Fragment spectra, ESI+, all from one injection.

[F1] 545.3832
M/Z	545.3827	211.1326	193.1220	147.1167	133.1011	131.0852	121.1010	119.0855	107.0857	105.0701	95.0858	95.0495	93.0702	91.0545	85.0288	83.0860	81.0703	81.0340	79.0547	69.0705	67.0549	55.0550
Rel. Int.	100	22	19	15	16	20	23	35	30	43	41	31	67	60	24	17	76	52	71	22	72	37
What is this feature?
Ion formula C33H53O6+; adduct and structure open. Collision energy 27.5.

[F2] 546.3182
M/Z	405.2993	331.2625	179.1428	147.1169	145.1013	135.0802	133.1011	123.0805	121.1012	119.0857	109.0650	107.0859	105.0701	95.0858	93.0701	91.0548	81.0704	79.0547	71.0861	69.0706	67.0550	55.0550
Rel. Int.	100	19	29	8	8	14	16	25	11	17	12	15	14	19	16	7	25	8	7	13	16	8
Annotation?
Ion formula C27H49NO8P+; adduct and structure open. Class: Glycerophospholipids. Collision energy 27.5.

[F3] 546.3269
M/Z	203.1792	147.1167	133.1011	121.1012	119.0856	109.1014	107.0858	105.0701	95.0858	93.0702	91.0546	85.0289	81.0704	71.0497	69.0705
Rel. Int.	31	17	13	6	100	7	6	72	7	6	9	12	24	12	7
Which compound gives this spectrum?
Ion C27H48NO10+, likely [M+NH4]+ of C27H44O10; structure open. Collision energy 27.5.

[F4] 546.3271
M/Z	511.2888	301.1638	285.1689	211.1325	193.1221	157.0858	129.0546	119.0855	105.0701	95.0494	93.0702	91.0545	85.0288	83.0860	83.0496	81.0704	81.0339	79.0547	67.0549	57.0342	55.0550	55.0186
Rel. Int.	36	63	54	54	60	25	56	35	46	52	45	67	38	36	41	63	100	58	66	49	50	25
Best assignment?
Ion C27H48NO10+, likely [M+NH4]+ of C27H44O10; structure open. Collision energy 27.5.

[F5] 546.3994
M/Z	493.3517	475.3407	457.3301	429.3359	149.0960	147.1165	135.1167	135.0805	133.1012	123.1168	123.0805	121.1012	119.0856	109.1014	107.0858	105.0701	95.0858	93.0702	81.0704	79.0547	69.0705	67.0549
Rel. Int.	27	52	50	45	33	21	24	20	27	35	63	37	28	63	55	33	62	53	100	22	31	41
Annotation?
Ion C29H56NO8+, likely [M+NH4]+ of C29H52O8; structure open. Collision energy 27.5.

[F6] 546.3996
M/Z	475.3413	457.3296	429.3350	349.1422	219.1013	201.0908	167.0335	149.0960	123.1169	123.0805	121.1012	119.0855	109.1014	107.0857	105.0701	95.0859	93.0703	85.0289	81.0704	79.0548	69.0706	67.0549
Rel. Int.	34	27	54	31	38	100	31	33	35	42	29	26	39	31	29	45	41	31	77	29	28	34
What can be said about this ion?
Ion C29H56NO8+, likely [M+NH4]+ of C29H52O8; structure open. Collision energy 27.5.

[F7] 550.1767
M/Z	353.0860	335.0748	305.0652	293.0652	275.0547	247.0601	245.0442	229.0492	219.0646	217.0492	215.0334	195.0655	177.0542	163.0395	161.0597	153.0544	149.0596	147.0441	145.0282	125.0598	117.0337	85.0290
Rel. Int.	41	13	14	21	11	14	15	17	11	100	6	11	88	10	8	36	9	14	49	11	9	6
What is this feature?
Ion formula C22H32NO15+; adduct and structure open. Collision energy 27.5.

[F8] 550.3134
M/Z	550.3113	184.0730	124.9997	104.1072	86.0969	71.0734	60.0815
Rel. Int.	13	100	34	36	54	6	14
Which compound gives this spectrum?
Ion formula C26H49NO9P+; adduct and structure open. Class: Glycerophospholipids. Collision energy 27.5.

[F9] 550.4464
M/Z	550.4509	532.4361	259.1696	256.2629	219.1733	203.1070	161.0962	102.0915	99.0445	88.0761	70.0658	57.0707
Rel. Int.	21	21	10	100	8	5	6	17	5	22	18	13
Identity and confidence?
Ion C33H60NO5+, likely [M+H]+ of C33H59NO5; structure open. Collision energy 27.5.

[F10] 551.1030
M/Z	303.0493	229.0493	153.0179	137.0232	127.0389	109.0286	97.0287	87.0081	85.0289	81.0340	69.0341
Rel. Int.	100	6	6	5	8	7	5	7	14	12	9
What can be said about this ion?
[M+H]+, C24H22O15, O=C(O)CC(=O)OCC1OC(Oc2c(-c3ccc(O)c(O)c3)oc3cc(O)cc(O)c3c2=O)C(O)C(O)C1O, Quercetin 3-O-malonylglucoside [level 2] No standard was run, so an isomer is possible. Compound class: Flavonoids. Collision energy 27.5.

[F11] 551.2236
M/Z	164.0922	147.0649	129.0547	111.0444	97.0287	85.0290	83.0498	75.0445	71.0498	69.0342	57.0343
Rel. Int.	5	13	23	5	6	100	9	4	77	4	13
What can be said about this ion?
Ion C26H35N2O11+, likely [M+NH4]+ of C26H31NO11; structure open. Collision energy 27.5.

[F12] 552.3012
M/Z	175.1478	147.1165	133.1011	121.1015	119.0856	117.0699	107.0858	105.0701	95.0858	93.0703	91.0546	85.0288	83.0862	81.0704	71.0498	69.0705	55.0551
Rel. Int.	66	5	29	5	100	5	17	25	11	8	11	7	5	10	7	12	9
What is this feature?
Ion C25H46NO12+, likely [M+NH4]+ of C25H42O12; structure open. Class: Prenol lipids. Collision energy 27.5.
Structure candidates for C25H42O12 [M+NH4]+, most likely first: CC1=C(C=CC(C)OC2OC(CO)C(O)C(O)C2O)C(C)(C)CC(OC2OC(CO)C(O)C(O)C2O)C1, p=0.17; 3-hydroxy-beta-ionol 3-[glucosyl-(1->6)-glucoside], CC1=C(C=CC(C)O)C(C)(C)CC(OC2OC(COC3OC(CO)C(O)C(O)C3O)C(O)C(O)C2O)C1, p=0.09; other, p=0.74

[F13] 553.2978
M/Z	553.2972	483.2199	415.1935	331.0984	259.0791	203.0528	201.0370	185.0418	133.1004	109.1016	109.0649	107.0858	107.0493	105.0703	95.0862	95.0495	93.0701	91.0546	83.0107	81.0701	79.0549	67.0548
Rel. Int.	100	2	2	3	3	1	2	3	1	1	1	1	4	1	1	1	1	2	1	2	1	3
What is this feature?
Ion C27H46NaO10+, likely [M+Na]+ of C27H46O10; structure open. Collision energy 27.5.

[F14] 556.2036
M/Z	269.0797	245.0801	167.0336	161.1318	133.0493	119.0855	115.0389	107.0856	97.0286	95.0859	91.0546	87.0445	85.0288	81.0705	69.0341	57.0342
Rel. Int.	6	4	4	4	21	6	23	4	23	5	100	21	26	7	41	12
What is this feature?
Ion C25H34NO13+, likely [M+NH4]+ of C25H30O13; structure open. Collision energy 27.5.
Structure candidates for C25H30O13 [M+NH4]+, most likely first: O=C(OCc1ccccc1)c1c(O)cccc1OC1OC(COC2OCC(O)(CO)C2O)C(O)C(O)C1O, p=0.16; other, p=0.84

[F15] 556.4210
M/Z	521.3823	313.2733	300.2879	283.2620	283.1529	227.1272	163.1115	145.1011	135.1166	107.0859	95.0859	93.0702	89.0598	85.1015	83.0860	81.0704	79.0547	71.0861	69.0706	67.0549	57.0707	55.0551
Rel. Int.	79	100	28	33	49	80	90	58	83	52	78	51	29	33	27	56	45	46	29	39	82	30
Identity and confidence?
Ion C31H58NO7+, likely [M+NH4]+ of C31H54O7; structure open. Class: Glycerolipids. Collision energy 27.5.

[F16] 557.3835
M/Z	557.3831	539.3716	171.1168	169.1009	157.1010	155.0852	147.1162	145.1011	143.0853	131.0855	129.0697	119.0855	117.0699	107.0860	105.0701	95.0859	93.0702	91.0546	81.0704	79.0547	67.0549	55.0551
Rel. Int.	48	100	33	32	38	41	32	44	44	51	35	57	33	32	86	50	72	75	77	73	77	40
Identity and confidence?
Ion formula C34H53O6+; adduct and structure open. Collision energy 27.5.

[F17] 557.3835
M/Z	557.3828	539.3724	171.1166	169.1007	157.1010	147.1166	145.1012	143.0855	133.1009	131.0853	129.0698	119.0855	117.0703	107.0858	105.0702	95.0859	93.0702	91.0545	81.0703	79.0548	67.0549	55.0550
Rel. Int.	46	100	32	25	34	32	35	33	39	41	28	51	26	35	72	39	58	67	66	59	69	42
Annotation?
Ion formula C34H53O6+; adduct and structure open. Collision energy 27.5.

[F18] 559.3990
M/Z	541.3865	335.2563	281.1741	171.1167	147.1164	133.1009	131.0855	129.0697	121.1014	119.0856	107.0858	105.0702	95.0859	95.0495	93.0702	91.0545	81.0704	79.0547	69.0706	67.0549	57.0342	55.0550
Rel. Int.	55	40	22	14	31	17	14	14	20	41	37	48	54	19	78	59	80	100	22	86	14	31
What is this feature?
Tentative composition C34H55O6+. Collision energy 27.5.

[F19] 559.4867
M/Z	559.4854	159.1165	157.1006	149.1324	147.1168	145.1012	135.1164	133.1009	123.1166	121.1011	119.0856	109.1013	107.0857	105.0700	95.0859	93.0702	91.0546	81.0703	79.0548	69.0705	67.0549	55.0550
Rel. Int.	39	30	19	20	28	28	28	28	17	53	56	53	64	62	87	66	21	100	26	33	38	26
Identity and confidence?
Formula only (level 4): C40H62O, [M+H]+. Collision energy 27.5.

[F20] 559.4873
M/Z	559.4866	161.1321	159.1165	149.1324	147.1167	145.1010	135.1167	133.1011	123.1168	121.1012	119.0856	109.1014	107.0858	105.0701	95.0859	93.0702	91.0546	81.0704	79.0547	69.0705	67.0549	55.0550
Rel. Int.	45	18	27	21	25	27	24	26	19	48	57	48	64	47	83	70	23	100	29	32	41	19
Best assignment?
Formula C40H62O ([M+H]+), rings plus double bonds: 10. No structure assigned. Collision energy 27.5.

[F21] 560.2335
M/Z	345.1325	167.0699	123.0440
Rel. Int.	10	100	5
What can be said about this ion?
Ion C25H38NO13+, likely [M+NH4]+ of C25H34O13; structure open. Collision energy 27.5.

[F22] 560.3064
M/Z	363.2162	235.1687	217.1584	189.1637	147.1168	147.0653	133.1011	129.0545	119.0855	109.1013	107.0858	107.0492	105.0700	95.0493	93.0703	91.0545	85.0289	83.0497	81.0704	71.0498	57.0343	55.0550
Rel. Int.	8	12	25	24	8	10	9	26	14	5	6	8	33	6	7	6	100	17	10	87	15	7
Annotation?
Ion C27H46NO11+, likely [M+NH4]+ of C27H42O11; structure open. Collision energy 27.5.

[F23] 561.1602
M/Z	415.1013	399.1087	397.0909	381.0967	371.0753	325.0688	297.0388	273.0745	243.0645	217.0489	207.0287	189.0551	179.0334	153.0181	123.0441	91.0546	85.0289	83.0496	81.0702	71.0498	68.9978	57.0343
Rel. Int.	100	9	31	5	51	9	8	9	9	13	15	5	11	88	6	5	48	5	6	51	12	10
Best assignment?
Ion C27H29O13+, likely [M+H]+ of C27H28O13; structure open. Collision energy 27.5.
Structure candidates for C27H28O13 [M+H]+, most likely first: Apimaysin, CC1OC(c2c(O)cc3oc(-c4ccc(O)cc4)cc(=O)c3c2O)C(OC2OC(C)C(O)C(O)C2O)C(O)C1=O, p=0.19; CC1OC(c2c(O)cc(O)c3c(=O)cc(-c4ccc(O)cc4)oc23)C(OC2OC(C)C(O)C(O)C2O)C(=O)C1O, p=0.06; other, p=0.75

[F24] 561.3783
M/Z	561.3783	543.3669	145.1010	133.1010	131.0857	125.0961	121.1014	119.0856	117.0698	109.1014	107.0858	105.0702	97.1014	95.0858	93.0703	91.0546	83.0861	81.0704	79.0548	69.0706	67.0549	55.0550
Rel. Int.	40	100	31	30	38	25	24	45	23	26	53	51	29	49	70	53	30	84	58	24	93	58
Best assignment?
Ion formula C33H53O7+; adduct and structure open. Collision energy 27.5.

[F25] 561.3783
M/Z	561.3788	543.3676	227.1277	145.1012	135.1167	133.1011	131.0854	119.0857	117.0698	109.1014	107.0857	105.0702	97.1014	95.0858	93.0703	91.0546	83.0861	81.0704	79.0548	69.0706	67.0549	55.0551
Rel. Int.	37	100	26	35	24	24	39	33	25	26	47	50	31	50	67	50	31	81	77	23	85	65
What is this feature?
Ion formula C33H53O7+; adduct and structure open. Collision energy 27.5.

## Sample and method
Organism listed for the study: Cercis glabra
Acquired on: Q Exactive
Project: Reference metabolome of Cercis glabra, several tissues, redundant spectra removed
